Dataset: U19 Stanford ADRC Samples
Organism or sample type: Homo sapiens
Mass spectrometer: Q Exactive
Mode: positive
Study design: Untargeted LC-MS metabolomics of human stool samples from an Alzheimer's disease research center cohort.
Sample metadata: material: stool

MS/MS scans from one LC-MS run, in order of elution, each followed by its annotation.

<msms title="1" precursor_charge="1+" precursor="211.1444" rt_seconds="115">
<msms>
<ion mass="105.034" rel="3.77" assignment="C7H5O+ loss of C4H14N2O"/>
<ion mass="111.055" rel="7.13" assignment="C5H7N2O+ loss of C6H12O"/>
<ion mass="125.071" rel="3.17" assignment="C6H9N2O+ loss of C5H10O"/>
<ion mass="149.060" rel="6.77"/>
<ion mass="165.103" rel="3.99" assignment="C9H13N2O+ loss of C2H6O"/>
<ion mass="165.139" rel="5.60" assignment="C10H17N2+ loss of CH2O2"/>
<ion mass="166.087" rel="1.76"/>
<ion mass="168.066" rel="2.91"/>
<ion mass="169.069" rel="2.77"/>
<ion mass="193.098" rel="12.83"/>
<ion mass="193.134" rel="61.28" assignment="C11H17N2O+ loss of H2O"/>
<ion mass="194.082" rel="4.04"/>
<ion mass="194.138" rel="7.25"/>
<ion mass="211.145" rel="100.00" assignment="C11H19N2O2+ (precursor)"/>
</msms>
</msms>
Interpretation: The ion is C11H19N2O2+. Estimated probability 1.00.

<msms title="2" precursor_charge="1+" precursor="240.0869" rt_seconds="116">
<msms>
<ion mass="89.060" rel="47.95" assignment="C4H9O2+ loss of C7H5NO3"/>
<ion mass="100.076" rel="55.05" assignment="C5H10NO+ loss of C6H4O4"/>
<ion mass="150.092" rel="37.09" assignment="C9H12NO+ loss of C2H2O4"/>
<ion mass="166.050" rel="35.70" assignment="C8H8NO3+ loss of C3H6O2"/>
<ion mass="178.087" rel="100.00" assignment="C10H12NO2+ loss of CH2O3"/>
<ion mass="194.082" rel="46.50" assignment="C10H12NO3+ loss of CH2O2"/>
<ion mass="206.082" rel="76.75"/>
<ion mass="222.076" rel="32.99" assignment="C11H12NO4+ loss of H2O"/>
<ion mass="222.113" rel="35.01"/>
<ion mass="223.071" rel="34.71"/>
<ion mass="223.108" rel="30.10"/>
<ion mass="224.056" rel="66.74" assignment="C10H10NO5+ loss of CH4"/>
<ion mass="224.092" rel="52.87"/>
<ion mass="240.087" rel="30.89" assignment="C11H14NO5+ (precursor)"/>
</msms>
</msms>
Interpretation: The ion is C11H14NO5+. Estimated probability 1.00.

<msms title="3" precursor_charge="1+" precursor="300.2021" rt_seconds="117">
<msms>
<ion mass="87.044" rel="1.64"/>
<ion mass="89.060" rel="100.00" assignment="C4H9O2+ (piece *CCOCCO)"/>
<ion mass="90.063" rel="3.91"/>
<ion mass="107.070" rel="1.21"/>
<ion mass="116.071" rel="2.48"/>
<ion mass="133.086" rel="53.66" assignment="C6H13O3+ (piece *CCOCCOCCO)"/>
<ion mass="134.090" rel="3.84"/>
<ion mass="151.097" rel="1.11"/>
<ion mass="177.112" rel="13.50"/>
<ion mass="178.116" rel="1.09"/>
<ion mass="195.123" rel="2.89"/>
<ion mass="239.149" rel="2.29"/>
<ion mass="283.175" rel="36.11" assignment="C12H27O7+ loss of NH3"/>
<ion mass="284.179" rel="5.51"/>
</msms>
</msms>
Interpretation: C12H26O7, seen as [M+NH4]+; assigned to Hexaethylene glycol, OCCOCCOCCOCCOCCOCCO. Likely class: Organooxygen compounds. Estimated probability 0.94.
Possible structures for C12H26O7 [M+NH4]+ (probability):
- Hexaethylene glycol, OCCOCCOCCOCCOCCOCCO, p=94%
- none of these, p=6%

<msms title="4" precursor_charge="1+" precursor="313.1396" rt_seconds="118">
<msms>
<ion mass="192.102" rel="22.67" assignment="C11H14NO2+ loss of C3H7NO4"/>
<ion mass="208.097" rel="39.70" assignment="C11H14NO3+ loss of C3H7NO3"/>
<ion mass="217.097" rel="12.96" assignment="C12H13N2O2+ loss of C2H8O4"/>
<ion mass="218.081" rel="26.34" assignment="C12H12NO3+ loss of C2H9NO3"/>
<ion mass="235.108" rel="27.27" assignment="C12H15N2O3+ loss of C2H6O3"/>
<ion mass="236.092" rel="100.00" assignment="C12H14NO4+ loss of C2H7NO2"/>
<ion mass="237.095" rel="13.67"/>
<ion mass="250.108" rel="17.31" assignment="C13H16NO4+ loss of CH5NO2"/>
<ion mass="253.118" rel="17.98" assignment="C12H17N2O4+ loss of C2H4O2"/>
<ion mass="260.092" rel="63.48" assignment="C14H14NO4+ loss of 2 H2O + NH3"/>
<ion mass="261.095" rel="10.96"/>
<ion mass="277.118" rel="7.13" assignment="C14H17N2O4+ loss of 2 H2O"/>
<ion mass="278.103" rel="63.92" assignment="C14H16NO5+ loss of H2O + NH3"/>
<ion mass="279.106" rel="10.55"/>
</msms>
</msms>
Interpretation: Ion C14H21N2O6+, likely [M+H]+ of C14H20N2O6; structure open. Estimated probability 0.85.

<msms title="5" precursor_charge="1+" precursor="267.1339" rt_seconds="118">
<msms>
<ion mass="96.045" rel="10.46" assignment="C5H6NO+ loss of C8H13NO3"/>
<ion mass="99.044" rel="3.21" assignment="C5H7O2+ loss of C8H12N2O2"/>
<ion mass="101.060" rel="3.59" assignment="C5H9O2+ loss of C8H10N2O2"/>
<ion mass="151.076" rel="3.54" assignment="C9H11O2+ loss of C4H8N2O2"/>
<ion mass="205.098" rel="5.10" assignment="C11H13N2O2+ loss of C2H6O2"/>
<ion mass="220.097" rel="4.40" assignment="C12H14NO3+ loss of CH5NO"/>
<ion mass="221.129" rel="39.94" assignment="C12H17N2O2+ loss of CH2O2"/>
<ion mass="222.112" rel="5.16" assignment="C12H16NO3+ loss of CH3NO"/>
<ion mass="222.132" rel="5.84"/>
<ion mass="250.107" rel="6.26" assignment="C13H16NO4+ loss of NH3"/>
<ion mass="250.118" rel="10.90"/>
<ion mass="250.143" rel="3.50"/>
<ion mass="251.139" rel="3.72"/>
<ion mass="267.134" rel="100.00" assignment="C13H19N2O4+ (precursor)"/>
</msms>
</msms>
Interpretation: Ion C13H19N2O4+, likely [M+H]+ of C13H18N2O4; structure open. Estimated probability 0.82.
